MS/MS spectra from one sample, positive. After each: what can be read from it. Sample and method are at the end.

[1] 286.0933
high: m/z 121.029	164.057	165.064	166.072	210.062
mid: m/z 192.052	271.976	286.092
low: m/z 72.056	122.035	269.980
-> C13H12N5O3+ fits the precursor and fragments; [M+H]+ of C13H11N5O3. Structure not assigned. RT = 4.6 min.
Assigned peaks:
  286.092 = C13H12N5O3+ precursor
  210.062 = C7H8N5O3+ (loss of C6H4)
  192.052 = C7H6N5O2+ (loss of C6H6O)
  166.072 = C6H8N5O+
  165.064 = C6H7N5O+•
  164.057 = C6H6N5O+
  121.029 = C7H5O2+

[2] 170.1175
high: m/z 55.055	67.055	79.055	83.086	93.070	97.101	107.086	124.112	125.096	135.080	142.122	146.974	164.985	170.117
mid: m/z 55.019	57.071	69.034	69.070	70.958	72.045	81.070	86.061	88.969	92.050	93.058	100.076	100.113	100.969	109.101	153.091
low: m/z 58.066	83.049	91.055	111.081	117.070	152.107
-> Ion formula C9H16NO2+; adduct and structure open. RT = 4.7 min.
Assigned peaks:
  170.117 = C9H16NO2+ precursor
  153.091 = C9H13O2+ (loss of NH3)
  152.107 = C9H14NO+ (loss of H2O)
  142.122 = C8H16NO+ (loss of CO)
  135.080 = C9H11O+ (loss of H2O + NH3)
  125.096 = C8H13O+ (loss of CH3NO)
  124.112 = C8H14N+ (loss of CH2O2)
  117.070 = C9H9+ (loss of 2 H2O + NH3)
  111.081 = C7H11O+ (loss of C2H5NO)
  109.101 = C8H13+ (loss of CH3NO2)
  107.086 = C8H11+ (loss of CH5NO2)
  100.113 = C6H14N+ (loss of C3H2O2)
  100.076 = C5H10NO+ (loss of C4H6O)
  97.101 = C7H13+ (loss of C2H3NO2)
  93.070 = C7H9+ (loss of C2H7NO2)
  93.058 = C6H7N+•
  92.050 = C6H6N+ (loss of C3H10O2)
  86.061 = C4H8NO+ (loss of C5H8O)
  83.086 = C6H11+ (loss of C3H5NO2)
  81.070 = C6H9+ (loss of C3H7NO2)
  79.055 = C6H7+ (loss of C3H9NO2)
  72.045 = C3H6NO+ (loss of C6H10O)
  69.070 = C5H9+
  69.034 = C4H5O+
  67.055 = C5H7+
  57.071 = C4H9+
  55.055 = C4H7+
  55.019 = C3H3O+

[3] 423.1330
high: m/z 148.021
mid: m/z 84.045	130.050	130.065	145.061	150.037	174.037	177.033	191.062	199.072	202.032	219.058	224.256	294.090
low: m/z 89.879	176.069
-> Likely formula C18H22N4O6S ([M+H]+, ion C18H23N4O6S+). Class: Carboxylic acids and derivatives. RT = 4.9 min.
Assigned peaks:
  294.090 = C13H16N3O3S+
  219.058 = C11H11N2OS+
  202.032 = C11H8NOS+
  199.072 = C8H11N2O4+
  174.037 = C10H8NS+
  150.037 = C8H8NS+
  148.021 = C8H6NS+
  145.061 = C5H9N2O3+
  130.065 = C9H8N+
  130.050 = C5H8NO3+
  84.045 = C4H6NO+
Possible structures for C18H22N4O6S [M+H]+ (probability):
  NC(CCC(=O)NC(CSc1c[nH]c2ccccc12)C(=O)NCC(=O)O)C(=O)O (in silico) 17%
  NC(CCC(=O)NC(CSc1cc2ccccc2[nH]1)C(=O)NCC(=O)O)C(=O)O (in silico) 3%
  not listed 80%

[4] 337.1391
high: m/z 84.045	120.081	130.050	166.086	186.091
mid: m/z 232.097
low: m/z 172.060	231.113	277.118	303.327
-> Likely formula C16H20N2O6 ([M+H]+, ion C16H21N2O6+). Class: Carboxylic acids and derivatives. RT = 5.0 min.
Assigned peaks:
  232.097 = C13H14NO3+
  186.091 = C12H12NO+
  172.060 = C7H10NO4+
  166.086 = C9H12NO2+
  130.050 = C5H8NO3+
  120.081 = C8H10N+
  84.045 = C4H6NO+
Possible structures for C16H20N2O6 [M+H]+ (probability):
  CC(=O)NC(CCC(=O)NC(Cc1ccccc1)C(=O)O)C(=O)O (in silico) 19%
  not listed 81%

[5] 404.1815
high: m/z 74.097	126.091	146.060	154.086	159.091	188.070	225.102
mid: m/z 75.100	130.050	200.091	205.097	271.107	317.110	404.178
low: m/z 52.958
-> Likely formula C20H25N3O6 ([M+H]+, ion C20H26N3O6+). RT = 5.0 min.
Assigned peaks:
  404.178 = C20H26N3O6+ precursor
  225.102 = C14H13N2O+
  205.097 = C11H13N2O2+
  200.091 = C9H14NO4+
  188.070 = C11H10NO2+
  159.091 = C10H11N2+
  154.086 = C8H12NO2+
  146.060 = C9H8NO+
  130.050 = C5H8NO3+
  126.091 = C7H12NO+
  74.097 = C4H12N+
Possible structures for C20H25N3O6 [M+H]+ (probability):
  CCCC(=O)NC(CCC(=O)NC(Cc1c[nH]c2ccccc12)C(=O)O)C(=O)O (in silico) 17%
  not listed 83%

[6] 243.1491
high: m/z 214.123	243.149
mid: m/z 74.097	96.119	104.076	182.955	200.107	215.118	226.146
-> Likely formula C15H18N2O ([M+H]+, ion C15H19N2O+). RT = 5.1 min.
Assigned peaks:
  243.149 = C15H19N2O+ precursor
  226.146 = C15H18N2+•
  215.118 = C13H15N2O+ (loss of C2H4)
  214.123 = C14H16NO+ (loss of CH3N)
  200.107 = C13H14NO+ (loss of C2H5N)
  74.097 = C4H12N+

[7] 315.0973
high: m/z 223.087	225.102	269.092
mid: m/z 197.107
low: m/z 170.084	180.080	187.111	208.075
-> Likely formula C16H14N2O5 ([M+H]+, ion C16H15N2O5+). RT = 5.1 min.
Assigned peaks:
  269.092 = C15H13N2O3+ (loss of CH2O2)
  225.102 = C14H13N2O+ (loss of C2H2O4)
  223.087 = C14H11N2O+ (loss of C2H4O4)
  197.107 = C13H13N2+
Possible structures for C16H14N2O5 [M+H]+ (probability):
  O=C(O)C1Cc2c([nH]c3ccccc23)C2(C(=O)O)CCC(=O)N12 13%
  O=C(O)c1cccc(C(=O)NC(Cc2ccccc2)C(=O)O)n1 4%
  O=C(NC(Cc1ccccc1)C(=O)O)c1ccc(C(=O)O)nc1 (in silico) 3%
  not listed 80%

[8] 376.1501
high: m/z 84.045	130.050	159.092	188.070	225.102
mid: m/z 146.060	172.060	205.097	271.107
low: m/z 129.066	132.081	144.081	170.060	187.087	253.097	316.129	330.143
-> Likely formula C18H21N3O6 ([M+H]+, ion C18H22N3O6+). Class: Carboxylic acids and derivatives. RT = 5.5 min.
Assigned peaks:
  271.107 = C15H15N2O3+
  225.102 = C14H13N2O+
  205.097 = C11H13N2O2+
  188.070 = C11H10NO2+
  172.060 = C7H10NO4+
  159.092 = C10H11N2+
  146.060 = C9H8NO+
  132.081 = C9H10N+
  130.050 = C5H8NO3+
  84.045 = C4H6NO+
Possible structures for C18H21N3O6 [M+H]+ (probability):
  CC(=O)NC(CCC(=O)NC(Cc1c[nH]c2ccccc12)C(=O)O)C(=O)O (in silico) 22%
  not listed 78%

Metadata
Source: Synechococcus elongatus
Acquired on: Q Exactive HF
Preparation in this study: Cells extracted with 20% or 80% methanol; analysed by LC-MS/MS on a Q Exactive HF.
Genotype: wild type
Strain: PCC 7942
Extract: 20% methanol
Data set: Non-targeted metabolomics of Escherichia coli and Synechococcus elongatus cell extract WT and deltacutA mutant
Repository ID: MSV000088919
